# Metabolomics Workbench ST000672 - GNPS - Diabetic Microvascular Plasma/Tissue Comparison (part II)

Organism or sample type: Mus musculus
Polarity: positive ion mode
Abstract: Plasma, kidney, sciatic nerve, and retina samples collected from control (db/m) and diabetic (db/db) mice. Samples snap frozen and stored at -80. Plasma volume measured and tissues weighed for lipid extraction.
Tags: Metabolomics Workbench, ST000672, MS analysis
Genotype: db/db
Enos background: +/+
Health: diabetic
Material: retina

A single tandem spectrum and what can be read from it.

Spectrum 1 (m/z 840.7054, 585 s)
m/z:184.0726, intensity:2
m/z:257.2091, intensity:1
m/z:293.2278, intensity:1, ion:C22H29+
m/z:311.2373, intensity:2, ion:C22H31O+
m/z:313.2766, intensity:1
m/z:450.3589, intensity:1, ion:C27H48NO4+
m/z:495.4385, intensity:30, ion:C31H59O4+
m/z:567.4395, intensity:7, ion:C37H59O4+
m/z:623.4968, intensity:8
m/z:655.5622, intensity:12, ion:C43H75O4+ (C10H19NO2 lost)
m/z:699.5281, intensity:2
m/z:725.5439, intensity:2
m/z:762.5230, intensity:1
m/z:763.5097, intensity:7
m/z:775.5457, intensity:4
m/z:782.5627, intensity:4
m/z:793.5569, intensity:4
m/z:805.5910, intensity:1
m/z:823.5246, intensity:1
m/z:823.6776, intensity:3, ion:C53H91O6+ (NH3 lost)
m/z:838.0181, intensity:1
m/z:840.7024, intensity:100, ion:C53H94NO6+ precursor
Interpretation: Ion formula probably C53H94NO6+.
